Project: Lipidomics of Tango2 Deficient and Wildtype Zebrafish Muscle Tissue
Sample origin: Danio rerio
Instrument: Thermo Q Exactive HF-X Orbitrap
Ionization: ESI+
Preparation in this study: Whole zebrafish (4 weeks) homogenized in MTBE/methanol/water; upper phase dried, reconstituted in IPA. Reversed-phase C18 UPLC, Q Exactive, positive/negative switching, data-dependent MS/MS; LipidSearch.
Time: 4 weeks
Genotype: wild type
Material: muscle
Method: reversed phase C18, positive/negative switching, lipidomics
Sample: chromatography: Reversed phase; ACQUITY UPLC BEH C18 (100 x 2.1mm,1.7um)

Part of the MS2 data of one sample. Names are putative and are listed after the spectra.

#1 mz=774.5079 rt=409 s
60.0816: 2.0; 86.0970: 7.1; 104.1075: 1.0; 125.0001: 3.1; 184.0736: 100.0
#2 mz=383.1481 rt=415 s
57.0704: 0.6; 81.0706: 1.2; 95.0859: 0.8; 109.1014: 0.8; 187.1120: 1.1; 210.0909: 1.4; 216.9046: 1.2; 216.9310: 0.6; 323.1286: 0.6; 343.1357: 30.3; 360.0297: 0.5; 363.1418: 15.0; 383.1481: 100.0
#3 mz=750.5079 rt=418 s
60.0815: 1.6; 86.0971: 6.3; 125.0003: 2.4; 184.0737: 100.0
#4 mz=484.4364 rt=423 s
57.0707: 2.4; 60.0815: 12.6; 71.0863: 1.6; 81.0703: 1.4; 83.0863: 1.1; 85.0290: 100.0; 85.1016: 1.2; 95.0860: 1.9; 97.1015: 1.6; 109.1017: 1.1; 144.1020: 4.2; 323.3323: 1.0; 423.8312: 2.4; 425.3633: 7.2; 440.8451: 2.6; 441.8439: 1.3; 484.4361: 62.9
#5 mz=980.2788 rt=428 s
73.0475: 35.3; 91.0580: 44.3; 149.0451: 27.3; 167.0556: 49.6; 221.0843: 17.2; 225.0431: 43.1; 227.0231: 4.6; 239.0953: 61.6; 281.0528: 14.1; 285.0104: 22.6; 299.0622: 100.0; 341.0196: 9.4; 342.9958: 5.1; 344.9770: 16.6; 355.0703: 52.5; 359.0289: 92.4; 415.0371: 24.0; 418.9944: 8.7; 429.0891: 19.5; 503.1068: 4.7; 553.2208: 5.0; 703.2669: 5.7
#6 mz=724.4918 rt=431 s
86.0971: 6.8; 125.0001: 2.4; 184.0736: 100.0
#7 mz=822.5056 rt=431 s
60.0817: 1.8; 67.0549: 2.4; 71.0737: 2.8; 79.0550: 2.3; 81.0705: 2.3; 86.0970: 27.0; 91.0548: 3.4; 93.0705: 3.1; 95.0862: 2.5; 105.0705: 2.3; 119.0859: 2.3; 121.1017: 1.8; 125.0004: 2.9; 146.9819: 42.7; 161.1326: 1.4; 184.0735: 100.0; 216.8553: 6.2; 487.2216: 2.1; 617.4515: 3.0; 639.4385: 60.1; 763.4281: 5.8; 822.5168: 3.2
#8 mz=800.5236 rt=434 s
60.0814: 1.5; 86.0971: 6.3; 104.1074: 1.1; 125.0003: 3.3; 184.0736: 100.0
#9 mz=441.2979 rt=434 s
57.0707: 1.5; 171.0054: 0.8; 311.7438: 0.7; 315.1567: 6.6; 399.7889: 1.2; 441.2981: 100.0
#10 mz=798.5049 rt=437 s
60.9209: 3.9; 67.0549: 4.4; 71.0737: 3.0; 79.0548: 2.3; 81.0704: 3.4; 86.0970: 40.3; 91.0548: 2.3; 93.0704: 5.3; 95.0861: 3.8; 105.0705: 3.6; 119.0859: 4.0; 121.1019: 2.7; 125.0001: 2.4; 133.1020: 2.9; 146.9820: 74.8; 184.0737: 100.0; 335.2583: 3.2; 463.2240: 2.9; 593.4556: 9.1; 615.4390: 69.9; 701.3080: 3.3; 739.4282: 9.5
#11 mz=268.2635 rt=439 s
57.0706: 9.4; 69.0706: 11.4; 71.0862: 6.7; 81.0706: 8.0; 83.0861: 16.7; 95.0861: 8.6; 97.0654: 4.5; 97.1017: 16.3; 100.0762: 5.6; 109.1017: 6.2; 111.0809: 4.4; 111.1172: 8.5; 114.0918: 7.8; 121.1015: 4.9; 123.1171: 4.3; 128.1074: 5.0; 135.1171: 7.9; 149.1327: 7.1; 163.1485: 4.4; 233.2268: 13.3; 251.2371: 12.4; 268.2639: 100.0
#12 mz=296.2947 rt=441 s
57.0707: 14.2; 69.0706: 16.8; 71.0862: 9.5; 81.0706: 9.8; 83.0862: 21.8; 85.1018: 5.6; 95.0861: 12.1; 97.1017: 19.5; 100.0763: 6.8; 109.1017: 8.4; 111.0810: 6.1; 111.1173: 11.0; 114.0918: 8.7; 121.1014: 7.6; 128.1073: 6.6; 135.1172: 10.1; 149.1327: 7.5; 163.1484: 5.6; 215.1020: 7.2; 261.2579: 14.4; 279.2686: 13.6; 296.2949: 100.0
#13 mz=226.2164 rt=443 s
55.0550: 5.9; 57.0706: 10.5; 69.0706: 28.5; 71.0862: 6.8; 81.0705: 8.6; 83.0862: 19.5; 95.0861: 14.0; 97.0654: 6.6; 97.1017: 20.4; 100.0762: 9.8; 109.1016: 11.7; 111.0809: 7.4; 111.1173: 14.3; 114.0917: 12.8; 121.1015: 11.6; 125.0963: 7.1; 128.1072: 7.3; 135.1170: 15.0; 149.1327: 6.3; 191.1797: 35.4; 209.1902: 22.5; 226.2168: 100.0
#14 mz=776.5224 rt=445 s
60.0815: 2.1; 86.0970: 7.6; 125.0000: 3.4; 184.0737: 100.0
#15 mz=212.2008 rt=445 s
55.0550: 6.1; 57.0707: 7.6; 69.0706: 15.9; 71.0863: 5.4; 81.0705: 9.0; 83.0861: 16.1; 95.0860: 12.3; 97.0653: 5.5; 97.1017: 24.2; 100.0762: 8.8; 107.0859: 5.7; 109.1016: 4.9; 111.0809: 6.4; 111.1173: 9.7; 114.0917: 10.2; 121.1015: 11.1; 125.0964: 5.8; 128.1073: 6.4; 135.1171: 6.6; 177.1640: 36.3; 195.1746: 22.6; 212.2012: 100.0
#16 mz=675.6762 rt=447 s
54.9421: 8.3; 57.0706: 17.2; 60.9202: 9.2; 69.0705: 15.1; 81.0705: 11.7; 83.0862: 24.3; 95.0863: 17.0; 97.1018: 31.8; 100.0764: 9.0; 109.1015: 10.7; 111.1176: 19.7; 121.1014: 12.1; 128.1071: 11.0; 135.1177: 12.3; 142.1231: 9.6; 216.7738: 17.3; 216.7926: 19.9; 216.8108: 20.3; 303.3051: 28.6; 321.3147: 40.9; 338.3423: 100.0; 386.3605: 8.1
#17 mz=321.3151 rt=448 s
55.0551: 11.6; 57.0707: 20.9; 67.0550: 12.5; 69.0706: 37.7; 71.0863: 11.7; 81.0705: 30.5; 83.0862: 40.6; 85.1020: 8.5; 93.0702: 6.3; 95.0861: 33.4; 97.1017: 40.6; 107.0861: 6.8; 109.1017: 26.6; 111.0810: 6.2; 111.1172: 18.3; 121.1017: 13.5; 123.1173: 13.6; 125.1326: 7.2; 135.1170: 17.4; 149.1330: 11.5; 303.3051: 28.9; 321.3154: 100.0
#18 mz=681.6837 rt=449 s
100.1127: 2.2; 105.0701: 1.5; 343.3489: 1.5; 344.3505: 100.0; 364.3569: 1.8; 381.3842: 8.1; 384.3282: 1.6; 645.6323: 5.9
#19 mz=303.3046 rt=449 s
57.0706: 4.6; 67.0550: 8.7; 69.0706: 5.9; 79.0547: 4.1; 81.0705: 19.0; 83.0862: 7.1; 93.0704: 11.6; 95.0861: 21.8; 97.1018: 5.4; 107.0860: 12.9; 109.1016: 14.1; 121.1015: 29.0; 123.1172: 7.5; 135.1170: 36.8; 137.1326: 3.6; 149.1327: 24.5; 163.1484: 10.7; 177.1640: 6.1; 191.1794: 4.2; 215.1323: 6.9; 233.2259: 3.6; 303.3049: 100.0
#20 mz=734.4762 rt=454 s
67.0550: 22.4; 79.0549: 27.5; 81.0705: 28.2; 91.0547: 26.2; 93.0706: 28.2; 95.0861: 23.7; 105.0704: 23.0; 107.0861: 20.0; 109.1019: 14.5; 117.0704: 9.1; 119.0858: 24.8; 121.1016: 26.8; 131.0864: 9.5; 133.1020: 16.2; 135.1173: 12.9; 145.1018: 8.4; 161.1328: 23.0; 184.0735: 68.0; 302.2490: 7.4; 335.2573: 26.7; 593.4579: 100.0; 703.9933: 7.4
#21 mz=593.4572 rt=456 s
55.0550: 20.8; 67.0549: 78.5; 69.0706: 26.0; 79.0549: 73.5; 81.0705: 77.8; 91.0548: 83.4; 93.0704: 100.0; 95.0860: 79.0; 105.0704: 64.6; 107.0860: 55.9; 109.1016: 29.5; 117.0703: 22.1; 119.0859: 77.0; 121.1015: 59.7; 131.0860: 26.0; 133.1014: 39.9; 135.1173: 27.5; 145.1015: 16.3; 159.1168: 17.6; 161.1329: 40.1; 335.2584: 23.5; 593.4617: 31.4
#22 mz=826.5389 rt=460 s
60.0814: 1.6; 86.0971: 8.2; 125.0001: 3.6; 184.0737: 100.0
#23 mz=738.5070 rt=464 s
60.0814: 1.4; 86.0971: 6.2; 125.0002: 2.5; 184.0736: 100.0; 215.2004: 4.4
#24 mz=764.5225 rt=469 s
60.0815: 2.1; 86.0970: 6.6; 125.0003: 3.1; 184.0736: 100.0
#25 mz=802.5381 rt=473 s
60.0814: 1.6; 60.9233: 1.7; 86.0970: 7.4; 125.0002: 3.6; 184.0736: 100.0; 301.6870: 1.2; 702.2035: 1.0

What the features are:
1 (774.5079): Fragments are those of a phosphatidylcholine. Mass fits PC 36:8, C44H72NO8P, as [M+H]+.
Peak formulas, by exact mass: 86.0970 C5H12N+; 184.0736 C5H15NO4P+
2 (383.1481): Not annotated.
3 (750.5079): Ion C42H73NO8P+, likely [M+H]+ of C42H72NO8P; structure open. Class: Glycerophospholipids. Confidence 0.94.
Peak formulas, by exact mass: 86.0971 C5H12N+; 184.0737 C5H15NO4P+
4 (484.4364): acylcarnitine; CAR 22:0; C29H57NO4; [M+H]+.
Peak formulas, by exact mass: 60.0815 C3H10N+; 85.0290 C4H5O2+; 144.1020 C7H14NO2+; 425.3633 C26H49O4+; 484.4361 C29H58NO4+ precursor
5 (980.2788): Unknown.
6 (724.4918): Ion C40H71NO8P+, likely [M+H]+ of C40H70NO8P; structure open. Class: Glycerophospholipids.
Peak formulas, by exact mass: 86.0971 C5H12N+; 184.0736 C5H15NO4P+
7 (822.5056): Composition C46H74NNaO8P+; not identified further. Class: Glycerophospholipids. Confidence 0.98.
Peak formulas, by exact mass: 86.0970 C5H12N+; 146.9819 C2H5NaO4P+; 822.5168 C46H74NNaO8P+ precursor
8 (800.5236): PC 38:9, C46H74NO8P, [M+H]+; phosphatidylcholine by its class-specific fragments.
Peak formulas, by exact mass: 86.0971 C5H12N+; 184.0736 C5H15NO4P+
9 (441.2979): Composition C26H42NaO4+; not identified further. Class: Benzene and substituted derivatives. Confidence 0.92.
Peak formulas, by exact mass: 57.0707 C4H9+; 315.1567 C17H24NaO4+; 441.2981 C26H42NaO4+ precursor
Chance of each structure for C26H42O4 [M+Na]+: Diisononyl phthalate, CC(C)CCCCCCOC(=O)c1ccccc1C(=O)OCCCCCCC(C)C: 0.30; Bis(3,5,5-trimethylhexyl) phthalate, CC(CCOC(=O)c1ccccc1C(=O)OCCC(C)CC(C)(C)C)CC(C)(C)C: 0.08; bis(2,5-dimethylheptyl) benzene-1,2-dicarboxylate, CCC(C)CCC(C)COC(=O)c1ccccc1C(=O)OCC(C)CCC(C)CC: 0.06; bis(2-ethylheptyl) benzene-1,2-dicarboxylate, CCCCCC(CC)COC(=O)c1ccccc1C(=O)OCC(CC)CCCCC: 0.05; bis(2,6-dimethylheptyl) benzene-1,2-dicarboxylate, CC(C)CCCC(C)COC(=O)c1ccccc1C(=O)OCC(C)CCCC(C)C: 0.03; not listed: 0.48
10 (798.5049): Composition C44H74NNaO8P+; not identified further.
Peak formulas, by exact mass: 67.0549 C5H7+; 86.0970 C5H12N+; 93.0704 C7H9+; 119.0859 C9H11+; 146.9820 C2H5NaO4P+
11 (268.2635): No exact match. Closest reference: FA 18:1 amide ([M+H]+ 282.2791), shifted by -14.0157 (-CH2). (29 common, 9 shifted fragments) So [M+H]+ of C17H33NO. Probably one CH2 fewer (demethylated form or lower homolog); the site is not known.
Peak formulas, by exact mass: 57.0706 C4H9+; 69.0706 C5H9+; 71.0862 C5H11+; 81.0706 C6H9+; 83.0861 C6H11+; 95.0861 C7H11+; 97.0654 C6H9O+; 97.1017 C7H13+; 100.0762 C5H10NO+; 109.1017 C8H13+; 111.0809 C7H11O+; 111.1172 C8H15+; 114.0918 C6H12NO+; 121.1015 C9H13+; 123.1171 C9H15+; 128.1074 C7H14NO+; 135.1171 C10H15+; 233.2268 C17H29+; 251.2371 C17H31O+; 268.2639 C17H34NO+ precursor
12 (296.2947): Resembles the [M+H]+ spectrum of FA 22:1 amide (m/z 338.3417); the precursor differs by -C3H6. (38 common, 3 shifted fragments) Likely C19H37NO, observed as [M+H]+. Reads as C3H6 fewer (shorter chain).
Peak formulas, by exact mass: 57.0707 C4H9+; 69.0706 C5H9+; 71.0862 C5H11+; 81.0706 C6H9+; 83.0862 C6H11+; 85.1018 C6H13+; 95.0861 C7H11+; 97.1017 C7H13+; 100.0763 C5H10NO+; 109.1017 C8H13+; 111.0810 C7H11O+; 111.1173 C8H15+; 114.0918 C6H12NO+; 121.1014 C9H13+; 128.1073 C7H14NO+; 135.1172 C10H15+; 149.1327 C11H17+; 261.2579 C19H33+; 279.2686 C19H35O+; 296.2949 C19H38NO+ precursor
13 (226.2164): Level 3: related to FA 18:1 amide, with -C4H8 (-56.0626 Da). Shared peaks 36, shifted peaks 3. Formula C14H27NO, [M+H]+. Probably C4H8 fewer (shorter chain); the site is not known.
Peak formulas, by exact mass: 55.0550 C4H7+; 57.0706 C4H9+; 69.0706 C5H9+; 71.0862 C5H11+; 81.0705 C6H9+; 83.0862 C6H11+; 95.0861 C7H11+; 97.0654 C6H9O+; 97.1017 C7H13+; 100.0762 C5H10NO+; 109.1016 C8H13+; 111.0809 C7H11O+; 111.1173 C8H15+; 114.0917 C6H12NO+; 121.1015 C9H13+; 125.0963 C8H13O+; 128.1072 C7H14NO+; 149.1327 C11H17+; 191.1797 C14H23+; 209.1902 C14H25O+; 226.2168 C14H28NO+ precursor
14 (776.5224): Ion C44H75NO8P+, likely [M+H]+ of C44H74NO8P; structure open. Confidence 0.98.
Peak formulas, by exact mass: 86.0970 C5H12N+; 184.0737 C5H15NO4P+
15 (212.2008): Composition C13H26NO+; not identified further.
Peak formulas, by exact mass: 55.0550 C4H7+; 57.0707 C4H9+; 69.0706 C5H9+; 71.0863 C5H11+; 81.0705 C6H9+; 83.0861 C6H11+; 95.0860 C7H11+; 97.0653 C6H9O+; 97.1017 C7H13+; 100.0762 C5H10NO+; 107.0859 C8H11+; 109.1016 C8H13+; 111.0809 C7H11O+; 111.1173 C8H15+; 114.0917 C6H12NO+; 125.0964 C8H13O+; 128.1073 C7H14NO+; 135.1171 C10H15+; 177.1640 C13H21+; 195.1746 C13H23O+; 212.2012 C13H26NO+ precursor
16 (675.6762): Composition C44H87N2O2+; not identified further.
Peak formulas, by exact mass: 57.0706 C4H9+; 69.0705 C5H9+; 81.0705 C6H9+; 83.0862 C6H11+; 95.0863 C7H11+; 97.1018 C7H13+; 100.0764 C5H10NO+; 109.1015 C8H13+; 111.1176 C8H15+; 121.1014 C9H13+; 128.1071 C7H14NO+; 135.1177 C10H15+; 142.1231 C8H16NO+; 303.3051 C22H39+; 338.3423 C22H44NO+
17 (321.3151): Composition C22H41O+; not identified further. Class: Fatty Acyls. Possibly formed in the source. Confidence 1.00.
Peak formulas, by exact mass: 55.0551 C4H7+; 57.0707 C4H9+; 67.0550 C5H7+; 69.0706 C5H9+; 71.0863 C5H11+; 81.0705 C6H9+; 83.0862 C6H11+; 85.1020 C6H13+; 93.0702 C7H9+; 95.0861 C7H11+; 97.1017 C7H13+; 107.0861 C8H11+; 109.1017 C8H13+; 111.0810 C7H11O+; 111.1172 C8H15+; 121.1017 C9H13+; 123.1173 C9H15+; 125.1326 C9H17+; 135.1170 C10H15+; 149.1330 C11H17+; 303.3051 C22H39+; 321.3154 C22H41O+ precursor
18 (681.6837): No confident match or formula.
19 (303.3046): Composition C22H39+; not identified further.
Peak formulas, by exact mass: 57.0706 C4H9+; 67.0550 C5H7+; 69.0706 C5H9+; 79.0547 C6H7+; 81.0705 C6H9+; 83.0862 C6H11+; 93.0704 C7H9+; 95.0861 C7H11+; 97.1018 C7H13+; 107.0860 C8H11+; 109.1016 C8H13+; 121.1015 C9H13+; 123.1172 C9H15+; 135.1170 C10H15+; 137.1326 C10H17+; 149.1327 C11H17+; 163.1484 C12H19+; 177.1640 C13H21+; 191.1794 C14H23+; 303.3049 C22H39+ precursor
20 (734.4762): Composition C41H69NO8P+; not identified further.
Peak formulas, by exact mass: 67.0550 C5H7+; 79.0549 C6H7+; 81.0705 C6H9+; 91.0547 C7H7+; 93.0706 C7H9+; 95.0861 C7H11+; 105.0704 C8H9+; 107.0861 C8H11+; 109.1019 C8H13+; 117.0704 C9H9+; 119.0858 C9H11+; 121.1016 C9H13+; 131.0864 C10H11+; 133.1020 C10H13+; 135.1173 C10H15+; 145.1018 C11H13+; 161.1328 C12H17+; 184.0735 C5H15NO4P+; 302.2490 C20H32NO+; 593.4579 C39H61O4+
21 (593.4572): Composition C39H61O4+; not identified further.
Peak formulas, by exact mass: 55.0550 C4H7+; 67.0549 C5H7+; 69.0706 C5H9+; 79.0549 C6H7+; 81.0705 C6H9+; 91.0548 C7H7+; 93.0704 C7H9+; 95.0860 C7H11+; 105.0704 C8H9+; 107.0860 C8H11+; 109.1016 C8H13+; 117.0703 C9H9+; 119.0859 C9H11+; 121.1015 C9H13+; 131.0860 C10H11+; 133.1014 C10H13+; 135.1173 C10H15+; 145.1015 C11H13+; 159.1168 C12H15+; 161.1329 C12H17+; 335.2584 C21H35O3+; 593.4617 C39H61O4+ precursor
22 (826.5389): Lipid PC 40:10 (C48H76NO8P, [M+H]+); chains and positions are not fixed.
Peak formulas, by exact mass: 86.0971 C5H12N+; 184.0737 C5H15NO4P+
23 (738.5070): The ion is best explained as C41H73NO8P+.
Peak formulas, by exact mass: 86.0971 C5H12N+; 184.0736 C5H15NO4P+
24 (764.5225): Best ion formula, uncertain: C43H75NO8P+.
Peak formulas, by exact mass: 86.0970 C5H12N+; 184.0736 C5H15NO4P+
25 (802.5381): PC 38:8, C46H76NO8P, [M+H]+; phosphatidylcholine by its class-specific fragments.
Peak formulas, by exact mass: 86.0970 C5H12N+; 184.0736 C5H15NO4P+
